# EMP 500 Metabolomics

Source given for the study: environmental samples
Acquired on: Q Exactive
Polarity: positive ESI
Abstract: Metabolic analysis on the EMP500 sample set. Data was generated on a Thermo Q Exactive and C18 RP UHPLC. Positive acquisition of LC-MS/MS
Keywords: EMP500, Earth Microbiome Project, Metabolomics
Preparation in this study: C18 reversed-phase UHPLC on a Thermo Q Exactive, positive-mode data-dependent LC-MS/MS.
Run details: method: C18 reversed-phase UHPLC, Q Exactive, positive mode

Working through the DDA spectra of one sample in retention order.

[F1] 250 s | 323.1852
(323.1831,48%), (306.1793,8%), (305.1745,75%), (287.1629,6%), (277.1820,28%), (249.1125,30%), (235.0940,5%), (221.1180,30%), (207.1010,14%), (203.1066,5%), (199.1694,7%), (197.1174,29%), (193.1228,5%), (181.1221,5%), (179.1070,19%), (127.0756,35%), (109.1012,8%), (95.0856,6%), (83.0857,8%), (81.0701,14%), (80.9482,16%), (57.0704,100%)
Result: C18H27O5+; most likely C18H26O5 as [M+H]+. No structure assigned. (p = 0.96).
Peak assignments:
323.1831: C18H27O5+ (precursor)
305.1745: C18H25O4+ loss of H2O
287.1629: C18H23O3+ loss of 2 H2O
249.1125: C14H17O4+ loss of C4H10O
221.1180: C13H17O3+
207.1010: C12H15O3+
203.1066: C13H15O2+
199.1694: C12H23O2+
197.1174: C11H17O3+
193.1228: C12H17O2+
181.1221: C11H17O2+
179.1070: C11H15O2+
127.0756: C7H11O2+
109.1012: C8H13+
95.0856: C7H11+
83.0857: C6H11+
81.0701: C6H9+
57.0704: C4H9+

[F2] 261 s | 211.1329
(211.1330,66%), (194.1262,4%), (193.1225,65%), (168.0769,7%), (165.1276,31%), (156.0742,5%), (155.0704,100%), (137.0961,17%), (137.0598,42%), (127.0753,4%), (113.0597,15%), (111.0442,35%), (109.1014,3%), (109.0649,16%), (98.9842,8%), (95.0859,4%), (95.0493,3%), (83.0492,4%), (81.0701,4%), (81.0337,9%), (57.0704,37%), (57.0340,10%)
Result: Composition C12H19O3+; not identified further. (p = 1.00).
Peak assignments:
211.1330: C12H19O3+ (precursor)
193.1225: C12H17O2+ loss of H2O
165.1276: C11H17O+ loss of CH2O2
155.0704: C8H11O3+ loss of C4H8
137.0961: C9H13O+ loss of C3H6O2
137.0598: C8H9O2+ loss of C4H10O
127.0753: C7H11O2+ loss of C5H8O
113.0597: C6H9O2+ loss of C6H10O
111.0442: C6H7O2+
109.0649: C7H9O+
81.0701: C6H9+
81.0337: C5H5O+
57.0704: C4H9+
57.0340: C3H5O+

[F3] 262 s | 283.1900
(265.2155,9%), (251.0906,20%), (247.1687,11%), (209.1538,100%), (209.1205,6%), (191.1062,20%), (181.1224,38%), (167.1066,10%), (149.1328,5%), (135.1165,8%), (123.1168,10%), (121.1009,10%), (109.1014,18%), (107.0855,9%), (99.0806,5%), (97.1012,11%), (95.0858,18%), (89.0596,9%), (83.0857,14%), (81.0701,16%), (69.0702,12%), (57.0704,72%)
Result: C16H27O4+; most likely C16H26O4 as [M+H]+. No structure assigned. (p = 0.94).
Peak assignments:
247.1687: C16H23O2+ loss of 2 H2O
209.1538: C13H21O2+ loss of C3H6O2
181.1224: C11H17O2+
167.1066: C10H15O2+
149.1328: C11H17+
135.1165: C10H15+
123.1168: C9H15+
121.1009: C9H13+
109.1014: C8H13+
107.0855: C8H11+
99.0806: C6H11O+
97.1012: C7H13+
95.0858: C7H11+
83.0857: C6H11+
81.0701: C6H9+
69.0702: C5H9+
57.0704: C4H9+

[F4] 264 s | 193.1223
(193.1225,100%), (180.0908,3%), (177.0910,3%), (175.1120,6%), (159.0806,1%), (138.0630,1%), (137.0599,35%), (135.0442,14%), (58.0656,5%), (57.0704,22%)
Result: Composition C12H17O2+; not identified further. Possibly formed in the source. (p = 1.00).
Peak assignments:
193.1225: C12H17O2+ (precursor)
177.0910: C11H13O2+ loss of CH4
175.1120: C12H15O+ loss of H2O
137.0599: C8H9O2+ loss of C4H8
135.0442: C8H7O2+ loss of C4H10
57.0704: C4H9+

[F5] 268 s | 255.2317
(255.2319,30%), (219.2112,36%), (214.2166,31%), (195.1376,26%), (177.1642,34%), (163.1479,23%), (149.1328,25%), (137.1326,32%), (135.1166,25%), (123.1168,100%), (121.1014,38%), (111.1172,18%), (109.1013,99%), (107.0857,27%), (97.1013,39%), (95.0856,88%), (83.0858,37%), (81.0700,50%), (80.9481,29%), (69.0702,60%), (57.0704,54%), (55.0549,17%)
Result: Composition C16H31O2+; not identified further. (p = 1.00).
Peak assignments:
255.2319: C16H31O2+ (precursor)
219.2112: C16H27+ loss of 2 H2O
177.1642: C13H21+ loss of C3H10O2
137.1326: C10H17+
135.1166: C10H15+
123.1168: C9H15+
121.1014: C9H13+
111.1172: C8H15+
109.1013: C8H13+
107.0857: C8H11+
97.1013: C7H13+
95.0856: C7H11+
83.0858: C6H11+
81.0700: C6H9+
69.0702: C5H9+
57.0704: C4H9+
55.0549: C4H7+

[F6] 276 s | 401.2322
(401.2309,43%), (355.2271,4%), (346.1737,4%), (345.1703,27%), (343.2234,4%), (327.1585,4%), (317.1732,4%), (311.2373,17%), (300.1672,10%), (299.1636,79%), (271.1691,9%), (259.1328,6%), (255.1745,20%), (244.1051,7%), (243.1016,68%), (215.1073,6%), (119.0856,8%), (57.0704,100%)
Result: Composition C24H33O5+; not identified further. (p = 0.99).
Peak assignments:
401.2309: C24H33O5+ (precursor)
355.2271: C23H31O3+ loss of CH2O2
345.1703: C20H25O5+ loss of C4H8
311.2373: C22H31O+ loss of C2H2O4
299.1636: C19H23O3+
271.1691: C18H23O2+
259.1328: C16H19O3+
255.1745: C18H23O+
243.1016: C15H15O3+
215.1073: C14H15O2+
119.0856: C9H11+
57.0704: C4H9+

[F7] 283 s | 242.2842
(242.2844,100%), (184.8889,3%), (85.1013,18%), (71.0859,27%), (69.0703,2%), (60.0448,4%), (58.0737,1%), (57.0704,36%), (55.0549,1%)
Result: Composition C16H36N+; not identified further. (p = 1.00).
Peak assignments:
242.2844: C16H36N+ (precursor)
85.1013: C6H13+
71.0859: C5H11+
69.0703: C5H9+
57.0704: C4H9+

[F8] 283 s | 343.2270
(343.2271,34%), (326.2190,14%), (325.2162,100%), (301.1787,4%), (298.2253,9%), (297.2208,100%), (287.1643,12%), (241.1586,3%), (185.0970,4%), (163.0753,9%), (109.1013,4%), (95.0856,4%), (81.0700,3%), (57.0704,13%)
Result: Composition C22H31O3+; not identified further. (p = 1.00).
Peak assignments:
343.2271: C22H31O3+ (precursor)
325.2162: C22H29O2+ loss of H2O
297.2208: C21H29O+ loss of CH2O2
287.1643: C18H23O3+ loss of C4H8
185.0970: C13H13O+
163.0753: C10H11O2+
57.0704: C4H9+

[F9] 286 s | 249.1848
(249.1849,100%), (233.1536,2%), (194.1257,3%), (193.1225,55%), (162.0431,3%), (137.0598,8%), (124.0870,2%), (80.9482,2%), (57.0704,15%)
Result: Composition C16H25O2+; not identified further. (p = 0.99).
Peak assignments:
249.1849: C16H25O2+ (precursor)
193.1225: C12H17O2+ loss of C4H8
137.0598: C8H9O2+
57.0704: C4H9+

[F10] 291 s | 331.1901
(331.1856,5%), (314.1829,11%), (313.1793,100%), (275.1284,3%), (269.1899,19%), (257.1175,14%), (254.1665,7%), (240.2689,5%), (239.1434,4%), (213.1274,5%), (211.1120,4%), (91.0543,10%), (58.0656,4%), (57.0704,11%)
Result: Composition C20H27O4+; not identified further. (p = 0.99).
Peak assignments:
313.1793: C20H25O3+ loss of H2O
269.1899: C19H25O+ loss of CH2O3
257.1175: C16H17O3+ loss of C4H10O
213.1274: C15H17O+
211.1120: C15H15O+
91.0543: C7H7+
57.0704: C4H9+

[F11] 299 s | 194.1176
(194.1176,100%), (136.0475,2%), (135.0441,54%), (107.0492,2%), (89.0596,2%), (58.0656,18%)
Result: C11H16NO2+; most likely C11H16NO2 as [M]+. No structure assigned. (p = 0.88).
Chance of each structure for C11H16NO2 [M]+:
(4-carboxyphenyl)methyl-trimethylazanium, C[N+](C)(C)Cc1ccc(C(=O)O)cc1 57%
(3-carboxyphenyl)methyl-trimethylazanium, C[N+](C)(C)Cc1cccc(C(=O)O)c1 6%
something else 37%
Peak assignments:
194.1176: C11H16NO2+ (precursor)
135.0441: C8H7O2+ loss of C3H9N
107.0492: C7H7O+ loss of C4H9NO
58.0656: C3H8N+

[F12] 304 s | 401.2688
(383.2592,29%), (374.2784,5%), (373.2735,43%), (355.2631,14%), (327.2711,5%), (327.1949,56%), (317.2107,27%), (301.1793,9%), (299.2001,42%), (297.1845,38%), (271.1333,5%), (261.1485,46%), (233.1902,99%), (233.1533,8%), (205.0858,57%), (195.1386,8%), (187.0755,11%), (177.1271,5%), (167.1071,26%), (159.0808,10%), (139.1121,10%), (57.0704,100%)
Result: Composition C25H37O4+; not identified further. (p = 0.99).
Peak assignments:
383.2592: C25H35O3+ loss of H2O
373.2735: C24H37O3+ loss of CO
355.2631: C24H35O2+ loss of CH2O2
327.1949: C21H27O3+ loss of C4H10O
317.2107: C20H29O3+ loss of C5H8O
301.1793: C19H25O3+
299.2001: C20H27O2+
297.1845: C20H25O2+
271.1333: C17H19O3+
261.1485: C16H21O3+
233.1902: C16H25O+
233.1533: C15H21O2+
205.0858: C12H13O3+
195.1386: C12H19O2+
187.0755: C12H11O2+
177.1271: C12H17O+
167.1071: C10H15O2+
159.0808: C11H11O+
139.1121: C9H15O+
57.0704: C4H9+

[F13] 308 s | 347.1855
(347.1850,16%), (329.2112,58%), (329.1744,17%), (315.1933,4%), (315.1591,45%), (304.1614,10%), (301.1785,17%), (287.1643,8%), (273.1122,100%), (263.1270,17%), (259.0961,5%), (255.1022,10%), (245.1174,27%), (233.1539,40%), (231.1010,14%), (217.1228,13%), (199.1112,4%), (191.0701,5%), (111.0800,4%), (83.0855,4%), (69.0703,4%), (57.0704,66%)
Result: Composition C20H27O5+; not identified further. (p = 1.00).
Peak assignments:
347.1850: C20H27O5+ (precursor)
329.1744: C20H25O4+ loss of H2O
315.1591: C19H23O4+ loss of CH4O
301.1785: C19H25O3+ loss of CH2O2
287.1643: C18H23O3+ loss of C2H4O2
273.1122: C16H17O4+ loss of C4H10O
263.1270: C15H19O4+ loss of C5H8O
259.0961: C15H15O4+ loss of C5H12O
245.1174: C15H17O3+
233.1539: C15H21O2+
231.1010: C14H15O3+
217.1228: C14H17O2+
199.1112: C14H15O+
191.0701: C11H11O3+
83.0855: C6H11+
69.0703: C5H9+
57.0704: C4H9+

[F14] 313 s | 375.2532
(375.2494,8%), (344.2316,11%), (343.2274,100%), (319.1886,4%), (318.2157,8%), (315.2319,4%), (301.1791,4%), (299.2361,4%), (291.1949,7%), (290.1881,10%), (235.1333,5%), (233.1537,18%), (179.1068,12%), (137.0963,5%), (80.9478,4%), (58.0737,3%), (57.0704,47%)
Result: C23H35O4+; most likely C23H34O4 as [M+H]+. No structure assigned. (p = 0.93).
Chance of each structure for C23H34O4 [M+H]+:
COC(=O)C1CCCCC1C(=O)c1cc(C(C)(C)C)c(O)c(C(C)(C)C)c1 (in silico) 10%
something else 90%
Peak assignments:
375.2494: C23H35O4+ (precursor)
343.2274: C22H31O3+ loss of CH4O
301.1791: C19H25O3+ loss of C4H10O
291.1949: C18H27O3+ loss of C5H8O
290.1881: C18H26O3+•
235.1333: C14H19O3+
233.1537: C15H21O2+
179.1068: C11H15O2+
137.0963: C9H13O+
57.0704: C4H9+

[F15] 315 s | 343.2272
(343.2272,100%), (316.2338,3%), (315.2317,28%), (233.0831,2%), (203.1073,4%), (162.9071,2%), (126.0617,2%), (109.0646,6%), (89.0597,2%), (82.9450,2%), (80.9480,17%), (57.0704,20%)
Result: Composition C22H31O3+; not identified further. Possibly formed in the source. (p = 0.99).
Peak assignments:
343.2272: C22H31O3+ (precursor)
315.2317: C21H31O2+ loss of CO
203.1073: C13H15O2+
109.0646: C7H9O+
57.0704: C4H9+

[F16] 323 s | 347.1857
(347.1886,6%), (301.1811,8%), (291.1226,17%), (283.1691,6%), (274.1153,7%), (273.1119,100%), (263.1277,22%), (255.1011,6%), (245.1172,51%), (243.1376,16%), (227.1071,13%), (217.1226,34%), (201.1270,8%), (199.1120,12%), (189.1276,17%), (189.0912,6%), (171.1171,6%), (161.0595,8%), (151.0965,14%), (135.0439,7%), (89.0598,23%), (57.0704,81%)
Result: Composition C20H27O5+; not identified further. (p = 1.00).
Peak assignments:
347.1886: C20H27O5+ (precursor)
301.1811: C19H25O3+ loss of CH2O2
291.1226: C16H19O5+ loss of C4H8
283.1691: C19H23O2+ loss of CH2O2 + H2O
273.1119: C16H17O4+ loss of C4H10O
263.1277: C15H19O4+ loss of C5H8O
245.1172: C15H17O3+
243.1376: C16H19O2+
227.1071: C15H15O2+
217.1226: C14H17O2+
201.1270: C14H17O+
199.1120: C14H15O+
189.1276: C13H17O+
189.0912: C12H13O2+
171.1171: C13H15+
161.0595: C10H9O2+
151.0965: C6H15O4+
135.0439: C8H7O2+
57.0704: C4H9+

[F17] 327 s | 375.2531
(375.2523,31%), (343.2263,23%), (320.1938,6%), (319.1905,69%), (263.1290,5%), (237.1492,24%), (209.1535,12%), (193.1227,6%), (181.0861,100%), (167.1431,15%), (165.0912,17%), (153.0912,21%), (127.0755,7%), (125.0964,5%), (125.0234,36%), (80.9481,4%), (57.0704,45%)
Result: C23H35O4+; most likely C23H34O4 as [M+H]+. No structure assigned. (p = 0.91).
Peak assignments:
375.2523: C23H35O4+ (precursor)
343.2263: C22H31O3+ loss of CH4O
319.1905: C19H27O4+ loss of C4H8
263.1290: C15H19O4+
237.1492: C14H21O3+
209.1535: C13H21O2+
193.1227: C12H17O2+
181.0861: C10H13O3+
167.1431: C11H19O+
165.0912: C10H13O2+
153.0912: C9H13O2+
127.0755: C7H11O2+
125.0964: C8H13O+
125.0234: C6H5O3+
57.0704: C4H9+

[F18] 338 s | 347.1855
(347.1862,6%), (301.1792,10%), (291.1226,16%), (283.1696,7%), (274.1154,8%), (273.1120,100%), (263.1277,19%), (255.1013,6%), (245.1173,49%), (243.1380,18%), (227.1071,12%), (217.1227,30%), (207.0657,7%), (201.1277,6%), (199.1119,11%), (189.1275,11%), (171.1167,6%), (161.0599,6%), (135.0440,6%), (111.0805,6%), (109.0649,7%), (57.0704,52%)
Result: Composition C20H27O5+; not identified further. (p = 1.00).
Peak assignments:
347.1862: C20H27O5+ (precursor)
301.1792: C19H25O3+ loss of CH2O2
291.1226: C16H19O5+ loss of C4H8
283.1696: C19H23O2+ loss of CH2O2 + H2O
273.1120: C16H17O4+ loss of C4H10O
263.1277: C15H19O4+ loss of C5H8O
245.1173: C15H17O3+
243.1380: C16H19O2+
227.1071: C15H15O2+
217.1227: C14H17O2+
207.0657: C11H11O4+
201.1277: C14H17O+
199.1119: C14H15O+
189.1275: C13H17O+
171.1167: C13H15+
161.0599: C10H9O2+
135.0440: C8H7O2+
111.0805: C7H11O+
109.0649: C7H9O+
57.0704: C4H9+

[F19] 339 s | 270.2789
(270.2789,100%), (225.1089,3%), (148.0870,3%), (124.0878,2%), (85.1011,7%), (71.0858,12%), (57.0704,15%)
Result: Composition C17H36NO+; not identified further. (p = 1.00).
Peak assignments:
270.2789: C17H36NO+ (precursor)
85.1011: C6H13+
71.0858: C5H11+
57.0704: C4H9+

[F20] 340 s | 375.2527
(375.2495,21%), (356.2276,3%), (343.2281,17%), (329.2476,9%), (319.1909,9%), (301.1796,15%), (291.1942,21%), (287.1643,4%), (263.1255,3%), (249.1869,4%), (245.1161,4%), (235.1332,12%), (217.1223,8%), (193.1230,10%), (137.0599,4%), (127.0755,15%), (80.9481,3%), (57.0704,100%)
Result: Composition C23H35O4+; not identified further. (p = 0.99).
Peak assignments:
375.2495: C23H35O4+ (precursor)
343.2281: C22H31O3+ loss of CH4O
329.2476: C22H33O2+ loss of CH2O2
319.1909: C19H27O4+ loss of C4H8
301.1796: C19H25O3+ loss of C4H10O
291.1942: C18H27O3+ loss of C5H8O
235.1332: C14H19O3+
217.1223: C14H17O2+
193.1230: C12H17O2+
127.0755: C7H11O2+
57.0704: C4H9+
